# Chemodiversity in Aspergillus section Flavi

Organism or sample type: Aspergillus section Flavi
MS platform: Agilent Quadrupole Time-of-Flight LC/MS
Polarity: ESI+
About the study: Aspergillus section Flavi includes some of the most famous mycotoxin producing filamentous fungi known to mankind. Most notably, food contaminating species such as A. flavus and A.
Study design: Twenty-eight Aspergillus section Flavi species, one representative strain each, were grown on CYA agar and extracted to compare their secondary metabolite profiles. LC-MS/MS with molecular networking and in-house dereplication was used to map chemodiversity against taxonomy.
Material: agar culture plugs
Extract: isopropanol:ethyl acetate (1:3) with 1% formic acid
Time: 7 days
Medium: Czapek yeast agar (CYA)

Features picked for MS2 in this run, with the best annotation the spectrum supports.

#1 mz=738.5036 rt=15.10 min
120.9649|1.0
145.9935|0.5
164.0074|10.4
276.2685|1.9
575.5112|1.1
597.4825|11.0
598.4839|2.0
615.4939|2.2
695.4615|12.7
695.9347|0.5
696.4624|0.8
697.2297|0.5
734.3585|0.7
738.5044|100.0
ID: Likely formula C39H74NO8P ([M+Na]+, ion C39H74NNaO8P+). (p = 0.91).
Peak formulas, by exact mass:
  164.0074: C2H8NNaO4P+
  276.2685: C19H34N+
  597.4825: C37H66NaO4+
  615.4939: C37H68NaO5+
  695.4615: C37H69NaO8P+
  738.5044: C39H74NNaO8P+ precursor

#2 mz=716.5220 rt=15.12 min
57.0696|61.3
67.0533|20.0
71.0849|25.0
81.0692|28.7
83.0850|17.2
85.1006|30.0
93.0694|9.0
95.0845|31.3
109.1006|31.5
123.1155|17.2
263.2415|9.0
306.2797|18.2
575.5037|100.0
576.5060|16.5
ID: phosphatidylethanolamine; PE 34:2; C39H74NO8P; [M+H]+.
Peak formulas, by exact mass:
  57.0696: C4H9+
  67.0533: C5H7+
  71.0849: C5H11+
  81.0692: C6H9+
  83.0850: C6H11+
  85.1006: C6H13+
  93.0694: C7H9+
  95.0845: C7H11+
  109.1006: C8H13+
  123.1155: C9H15+
  306.2797: C20H36NO+
  575.5037: C37H67O4+

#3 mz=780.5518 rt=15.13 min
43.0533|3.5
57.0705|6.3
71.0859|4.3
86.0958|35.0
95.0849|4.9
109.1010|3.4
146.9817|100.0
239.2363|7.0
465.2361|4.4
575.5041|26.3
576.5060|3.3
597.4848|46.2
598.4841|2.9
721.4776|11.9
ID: Likely formula C42H80NO8P ([M+Na]+, ion C42H80NNaO8P+). Likely class: Glycerophospholipids. (p = 0.95).
Peak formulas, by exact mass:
  57.0705: C4H9+
  71.0859: C5H11+
  86.0958: C5H12N+
  95.0849: C7H11+
  146.9817: C2H5NaO4P+
  239.2363: C16H31O+
  465.2361: C23H39NaO6P+
  575.5041: C37H67O4+
  721.4776: C39H71NaO8P+

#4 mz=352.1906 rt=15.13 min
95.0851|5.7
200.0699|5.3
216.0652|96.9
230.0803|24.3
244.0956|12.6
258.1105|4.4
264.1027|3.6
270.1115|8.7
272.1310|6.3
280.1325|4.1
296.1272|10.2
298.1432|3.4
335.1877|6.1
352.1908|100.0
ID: The ion is C22H26NO3+. (p = 0.99).
Peak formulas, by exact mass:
  95.0851: C7H11+
  200.0699: C12H10NO2+
  216.0652: C12H10NO3+
  230.0803: C13H12NO3+
  244.0956: C14H14NO3+
  258.1105: C15H16NO3+
  270.1115: C16H16NO3+
  280.1325: C18H18NO2+
  296.1272: C18H18NO3+
  352.1908: C22H26NO3+ precursor

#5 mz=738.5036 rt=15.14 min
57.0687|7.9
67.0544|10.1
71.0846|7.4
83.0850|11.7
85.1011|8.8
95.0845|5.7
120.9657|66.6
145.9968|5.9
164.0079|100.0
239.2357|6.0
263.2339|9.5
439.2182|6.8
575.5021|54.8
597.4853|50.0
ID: Likely formula C39H74NO8P ([M+Na]+, ion C39H74NNaO8P+). Likely class: Glycerophospholipids. (p = 0.92).
Peak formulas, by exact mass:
  67.0544: C5H7+
  71.0846: C5H11+
  83.0850: C6H11+
  85.1011: C6H13+
  95.0845: C7H11+
  145.9968: C2H6NNaO3P+
  164.0079: C2H8NNaO4P+
  239.2357: C16H31O+
  263.2339: C16H32NaO+
  439.2182: C21H37NaO6P+

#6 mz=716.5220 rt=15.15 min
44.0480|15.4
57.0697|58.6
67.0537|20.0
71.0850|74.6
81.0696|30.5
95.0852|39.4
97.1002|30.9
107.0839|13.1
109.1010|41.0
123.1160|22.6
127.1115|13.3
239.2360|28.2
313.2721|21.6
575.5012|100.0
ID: Lipid: PE 34:2 (C39H74NO8P, [M+H]+).
Peak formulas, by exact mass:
  57.0697: C4H9+
  67.0537: C5H7+
  71.0850: C5H11+
  81.0696: C6H9+
  95.0852: C7H11+
  97.1002: C7H13+
  109.1010: C8H13+
  123.1160: C9H15+
  127.1115: C8H15O+
  239.2360: C16H31O+
  313.2721: C19H37O3+
  575.5012: C37H67O4+

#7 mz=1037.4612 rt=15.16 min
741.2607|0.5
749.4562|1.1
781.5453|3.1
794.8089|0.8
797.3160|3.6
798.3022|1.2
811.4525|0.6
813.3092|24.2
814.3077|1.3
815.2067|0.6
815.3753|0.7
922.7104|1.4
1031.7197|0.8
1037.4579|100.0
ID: Not annotated.

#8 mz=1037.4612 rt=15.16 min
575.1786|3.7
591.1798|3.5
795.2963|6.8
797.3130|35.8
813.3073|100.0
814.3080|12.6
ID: No annotation.

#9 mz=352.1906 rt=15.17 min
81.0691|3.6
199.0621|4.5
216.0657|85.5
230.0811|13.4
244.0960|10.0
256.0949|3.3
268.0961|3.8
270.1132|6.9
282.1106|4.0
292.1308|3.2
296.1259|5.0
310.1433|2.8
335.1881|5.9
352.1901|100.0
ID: The ion is C22H26NO3+. (p = 0.99).
Peak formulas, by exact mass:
  81.0691: C6H9+
  216.0657: C12H10NO3+
  230.0811: C13H12NO3+
  244.0960: C14H14NO3+
  268.0961: C16H14NO3+
  270.1132: C16H16NO3+
  282.1106: C17H16NO3+
  296.1259: C18H18NO3+
  352.1901: C22H26NO3+ precursor

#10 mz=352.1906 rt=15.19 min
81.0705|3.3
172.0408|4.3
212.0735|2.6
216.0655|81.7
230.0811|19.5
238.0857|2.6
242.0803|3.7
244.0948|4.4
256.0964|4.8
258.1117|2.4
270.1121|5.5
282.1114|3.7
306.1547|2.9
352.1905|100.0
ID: The ion is C22H26NO3+. (p = 0.99).
Peak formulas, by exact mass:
  216.0655: C12H10NO3+
  230.0811: C13H12NO3+
  242.0803: C14H12NO3+
  244.0948: C14H14NO3+
  256.0964: C15H14NO3+
  270.1121: C16H16NO3+
  282.1114: C17H16NO3+
  352.1905: C22H26NO3+ precursor

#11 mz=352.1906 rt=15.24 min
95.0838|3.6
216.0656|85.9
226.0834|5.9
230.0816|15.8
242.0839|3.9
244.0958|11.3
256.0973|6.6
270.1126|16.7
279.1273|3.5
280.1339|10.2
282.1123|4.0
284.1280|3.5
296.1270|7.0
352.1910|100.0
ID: The ion is C22H26NO3+. (p = 0.99).
Peak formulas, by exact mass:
  216.0656: C12H10NO3+
  230.0816: C13H12NO3+
  244.0958: C14H14NO3+
  256.0973: C15H14NO3+
  270.1126: C16H16NO3+
  280.1339: C18H18NO2+
  282.1123: C17H16NO3+
  284.1280: C17H18NO3+
  296.1270: C18H18NO3+
  352.1910: C22H26NO3+ precursor

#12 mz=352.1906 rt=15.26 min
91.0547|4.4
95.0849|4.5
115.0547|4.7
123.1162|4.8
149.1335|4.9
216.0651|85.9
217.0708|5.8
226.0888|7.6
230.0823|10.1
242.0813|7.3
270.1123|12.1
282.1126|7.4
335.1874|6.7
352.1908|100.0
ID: The ion is C22H26NO3+. (p = 0.99).
Peak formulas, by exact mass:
  91.0547: C7H7+
  95.0849: C7H11+
  115.0547: C9H7+
  123.1162: C9H15+
  216.0651: C12H10NO3+
  242.0813: C14H12NO3+
  270.1123: C16H16NO3+
  282.1126: C17H16NO3+
  352.1908: C22H26NO3+ precursor

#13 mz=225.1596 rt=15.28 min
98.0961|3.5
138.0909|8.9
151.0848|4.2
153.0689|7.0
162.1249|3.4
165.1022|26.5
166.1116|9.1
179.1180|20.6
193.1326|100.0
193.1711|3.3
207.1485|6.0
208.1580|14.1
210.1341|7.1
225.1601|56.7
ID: The ion is C12H21N2O2+. Likely class: Diazines. (p = 1.00).
Peak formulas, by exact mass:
  138.0909: C8H12NO+
  165.1022: C9H13N2O+
  179.1180: C10H15N2O+
  193.1326: C11H17N2O+
  207.1485: C12H19N2O+
  225.1601: C12H21N2O2+ precursor

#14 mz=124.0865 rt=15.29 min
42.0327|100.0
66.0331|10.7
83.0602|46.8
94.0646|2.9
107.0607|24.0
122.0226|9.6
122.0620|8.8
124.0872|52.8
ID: The ion is C6H10N3+. (p = 1.00).
Peak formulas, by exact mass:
  42.0327: C2H4N+
  66.0331: C4H4N+
  83.0602: C4H7N2+
  107.0607: C6H7N2+
  124.0872: C6H10N3+ precursor

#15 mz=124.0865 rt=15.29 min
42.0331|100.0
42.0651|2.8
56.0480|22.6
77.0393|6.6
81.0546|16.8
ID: Likely formula C6H9N3 ([M+H]+, ion C6H10N3+). (p = 0.90).
Peak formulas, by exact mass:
  42.0331: C2H4N+

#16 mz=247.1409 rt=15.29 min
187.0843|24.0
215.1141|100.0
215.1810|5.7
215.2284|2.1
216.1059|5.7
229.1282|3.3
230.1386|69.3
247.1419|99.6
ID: The ion is C12H20N2NaO2+. This ion alone may not settle the call. (p = 0.98).
Peak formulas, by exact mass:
  187.0843: C9H12N2NaO+
  215.1141: C11H16N2NaO+
  230.1386: C12H19N2NaO+•
  247.1419: C12H20N2NaO2+ precursor

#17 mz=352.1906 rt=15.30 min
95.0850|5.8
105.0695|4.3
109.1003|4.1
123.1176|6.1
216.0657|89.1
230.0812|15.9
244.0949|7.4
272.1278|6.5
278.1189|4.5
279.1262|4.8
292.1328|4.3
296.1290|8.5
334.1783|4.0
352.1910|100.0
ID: The ion is C22H26NO3+. (p = 0.99).
Peak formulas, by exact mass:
  95.0850: C7H11+
  105.0695: C8H9+
  109.1003: C8H13+
  216.0657: C12H10NO3+
  230.0812: C13H12NO3+
  244.0949: C14H14NO3+
  272.1278: C16H18NO3+
  292.1328: C19H18NO2+
  296.1290: C18H18NO3+
  334.1783: C22H24NO2+
  352.1910: C22H26NO3+ precursor

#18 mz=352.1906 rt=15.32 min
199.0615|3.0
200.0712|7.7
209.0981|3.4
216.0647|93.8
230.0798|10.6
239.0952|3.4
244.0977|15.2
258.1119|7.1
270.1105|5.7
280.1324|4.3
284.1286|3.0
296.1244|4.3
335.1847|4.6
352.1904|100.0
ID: The ion is C22H26NO3+. (p = 0.99).
Peak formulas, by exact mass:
  200.0712: C12H10NO2+
  216.0647: C12H10NO3+
  230.0798: C13H12NO3+
  244.0977: C14H14NO3+
  258.1119: C15H16NO3+
  270.1105: C16H16NO3+
  280.1324: C18H18NO2+
  352.1904: C22H26NO3+ precursor

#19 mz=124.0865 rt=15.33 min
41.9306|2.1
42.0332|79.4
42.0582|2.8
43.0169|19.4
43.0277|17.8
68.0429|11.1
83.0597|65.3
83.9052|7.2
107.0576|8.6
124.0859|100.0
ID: The ion is C6H10N3+. (p = 1.00).
Peak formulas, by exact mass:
  42.0332: C2H4N+
  83.0597: C4H7N2+
  124.0859: C6H10N3+ precursor

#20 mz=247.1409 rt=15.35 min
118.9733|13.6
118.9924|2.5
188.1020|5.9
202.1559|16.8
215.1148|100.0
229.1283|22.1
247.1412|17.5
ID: The ion is C12H20N2NaO2+. This ion alone may not settle the call. (p = 0.98).
Peak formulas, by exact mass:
  215.1148: C11H16N2NaO+
  247.1412: C12H20N2NaO2+ precursor

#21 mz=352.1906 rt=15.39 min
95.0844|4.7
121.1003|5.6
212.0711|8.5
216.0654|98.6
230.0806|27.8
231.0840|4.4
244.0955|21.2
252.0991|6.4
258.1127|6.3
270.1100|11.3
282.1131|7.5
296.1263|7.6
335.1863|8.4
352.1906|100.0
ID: The ion is C22H26NO3+. (p = 0.99).
Peak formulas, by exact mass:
  95.0844: C7H11+
  121.1003: C9H13+
  212.0711: C13H10NO2+
  216.0654: C12H10NO3+
  230.0806: C13H12NO3+
  244.0955: C14H14NO3+
  258.1127: C15H16NO3+
  270.1100: C16H16NO3+
  282.1131: C17H16NO3+
  296.1263: C18H18NO3+
  352.1906: C22H26NO3+ precursor

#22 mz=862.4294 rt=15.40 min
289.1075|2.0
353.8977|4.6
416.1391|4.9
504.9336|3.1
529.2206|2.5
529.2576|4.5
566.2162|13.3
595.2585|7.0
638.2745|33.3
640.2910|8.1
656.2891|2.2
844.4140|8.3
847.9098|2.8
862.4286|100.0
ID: Not annotated.

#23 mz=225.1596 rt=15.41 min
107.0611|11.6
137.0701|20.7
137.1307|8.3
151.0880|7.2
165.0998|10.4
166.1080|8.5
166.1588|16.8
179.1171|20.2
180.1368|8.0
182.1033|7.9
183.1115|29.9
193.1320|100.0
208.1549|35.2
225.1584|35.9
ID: The ion is C12H21N2O2+. (p = 1.00).
Peak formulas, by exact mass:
  107.0611: C6H7N2+
  137.0701: C7H9N2O+
  166.1588: C11H20N+
  179.1171: C10H15N2O+
  180.1368: C11H18NO+
  183.1115: C9H15N2O2+
  193.1320: C11H17N2O+
  225.1584: C12H21N2O2+ precursor

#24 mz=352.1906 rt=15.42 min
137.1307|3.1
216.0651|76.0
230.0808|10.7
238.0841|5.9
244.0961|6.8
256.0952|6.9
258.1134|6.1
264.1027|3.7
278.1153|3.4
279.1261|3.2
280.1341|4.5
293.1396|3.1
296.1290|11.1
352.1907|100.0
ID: The ion is C22H26NO3+. (p = 0.99).
Peak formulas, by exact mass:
  216.0651: C12H10NO3+
  230.0808: C13H12NO3+
  238.0841: C15H12NO2+
  244.0961: C14H14NO3+
  256.0952: C15H14NO3+
  258.1134: C15H16NO3+
  264.1027: C17H14NO2+
  278.1153: C18H16NO2+
  280.1341: C18H18NO2+
  296.1290: C18H18NO3+
  352.1907: C22H26NO3+ precursor

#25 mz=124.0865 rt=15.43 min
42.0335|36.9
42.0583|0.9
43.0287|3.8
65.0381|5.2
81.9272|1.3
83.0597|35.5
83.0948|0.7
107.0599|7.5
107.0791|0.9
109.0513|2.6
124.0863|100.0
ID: The ion is C6H10N3+. (p = 1.00).
Peak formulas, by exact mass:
  42.0335: C2H4N+
  65.0381: C5H5+
  83.0597: C4H7N2+
  107.0599: C6H7N2+
  124.0863: C6H10N3+ precursor

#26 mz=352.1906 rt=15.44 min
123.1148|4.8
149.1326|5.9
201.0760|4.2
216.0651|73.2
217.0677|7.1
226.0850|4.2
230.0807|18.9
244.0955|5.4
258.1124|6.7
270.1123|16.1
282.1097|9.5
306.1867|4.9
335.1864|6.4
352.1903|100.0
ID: The ion is C22H26NO3+. (p = 0.99).
Peak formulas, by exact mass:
  149.1326: C11H17+
  216.0651: C12H10NO3+
  226.0850: C14H12NO2+
  230.0807: C13H12NO3+
  244.0955: C14H14NO3+
  258.1124: C15H16NO3+
  270.1123: C16H16NO3+
  352.1903: C22H26NO3+ precursor

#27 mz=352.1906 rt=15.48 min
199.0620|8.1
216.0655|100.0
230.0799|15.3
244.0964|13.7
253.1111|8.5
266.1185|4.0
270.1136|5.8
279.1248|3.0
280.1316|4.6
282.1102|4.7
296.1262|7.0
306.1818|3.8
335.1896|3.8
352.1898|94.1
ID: The ion is C22H26NO3+. (p = 0.99).
Peak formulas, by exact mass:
  216.0655: C12H10NO3+
  230.0799: C13H12NO3+
  244.0964: C14H14NO3+
  280.1316: C18H18NO2+
  282.1102: C17H16NO3+
  296.1262: C18H18NO3+
  352.1898: C22H26NO3+ precursor

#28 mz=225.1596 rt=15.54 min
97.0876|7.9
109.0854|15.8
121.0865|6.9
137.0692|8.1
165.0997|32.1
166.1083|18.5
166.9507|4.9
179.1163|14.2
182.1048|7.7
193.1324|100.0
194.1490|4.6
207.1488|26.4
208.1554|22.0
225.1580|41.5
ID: The ion is C12H21N2O2+. (p = 1.00).
Peak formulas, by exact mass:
  179.1163: C10H15N2O+
  193.1324: C11H17N2O+
  207.1488: C12H19N2O+
  208.1554: C12H20N2O+•
  225.1580: C12H21N2O2+ precursor

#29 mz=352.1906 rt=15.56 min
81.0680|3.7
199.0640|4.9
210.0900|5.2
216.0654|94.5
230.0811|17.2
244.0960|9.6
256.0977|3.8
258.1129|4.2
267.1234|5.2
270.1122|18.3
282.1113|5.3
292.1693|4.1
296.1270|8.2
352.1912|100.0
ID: The ion is C22H26NO3+. (p = 0.99).
Peak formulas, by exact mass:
  210.0900: C14H12NO+
  216.0654: C12H10NO3+
  230.0811: C13H12NO3+
  244.0960: C14H14NO3+
  256.0977: C15H14NO3+
  258.1129: C15H16NO3+
  270.1122: C16H16NO3+
  282.1113: C17H16NO3+
  292.1693: C20H22NO+
  296.1270: C18H18NO3+
  352.1912: C22H26NO3+ precursor

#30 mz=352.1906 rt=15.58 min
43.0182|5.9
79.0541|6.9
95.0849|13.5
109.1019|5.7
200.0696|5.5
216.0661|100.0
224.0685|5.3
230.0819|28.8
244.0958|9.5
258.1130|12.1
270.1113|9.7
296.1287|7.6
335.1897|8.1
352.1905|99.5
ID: The ion is C22H26NO3+. (p = 0.99).
Peak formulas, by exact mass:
  43.0182: C2H3O+
  79.0541: C6H7+
  95.0849: C7H11+
  109.1019: C8H13+
  200.0696: C12H10NO2+
  216.0661: C12H10NO3+
  230.0819: C13H12NO3+
  244.0958: C14H14NO3+
  258.1130: C15H16NO3+
  270.1113: C16H16NO3+
  296.1287: C18H18NO3+
  352.1905: C22H26NO3+ precursor

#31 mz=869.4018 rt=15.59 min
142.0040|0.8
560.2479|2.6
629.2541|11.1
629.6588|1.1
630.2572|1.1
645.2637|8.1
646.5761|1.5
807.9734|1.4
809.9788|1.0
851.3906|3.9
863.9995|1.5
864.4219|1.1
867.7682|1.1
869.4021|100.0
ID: No confident match or formula.

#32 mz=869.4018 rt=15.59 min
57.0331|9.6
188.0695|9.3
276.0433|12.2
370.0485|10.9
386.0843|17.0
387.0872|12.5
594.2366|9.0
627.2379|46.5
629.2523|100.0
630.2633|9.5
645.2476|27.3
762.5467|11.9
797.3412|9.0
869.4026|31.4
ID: No annotation.

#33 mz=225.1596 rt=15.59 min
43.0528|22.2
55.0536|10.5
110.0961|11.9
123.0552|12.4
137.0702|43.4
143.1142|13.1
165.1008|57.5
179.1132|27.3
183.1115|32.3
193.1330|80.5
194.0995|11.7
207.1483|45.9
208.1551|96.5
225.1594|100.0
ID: The ion is C12H21N2O2+. Likely class: Diazines. (p = 1.00).
Peak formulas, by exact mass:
  55.0536: C4H7+
  110.0961: C7H12N+
  123.0552: C6H7N2O+
  137.0702: C7H9N2O+
  165.1008: C9H13N2O+
  183.1115: C9H15N2O2+
  193.1330: C11H17N2O+
  207.1483: C12H19N2O+
  208.1551: C12H20N2O+•
  225.1594: C12H21N2O2+ precursor
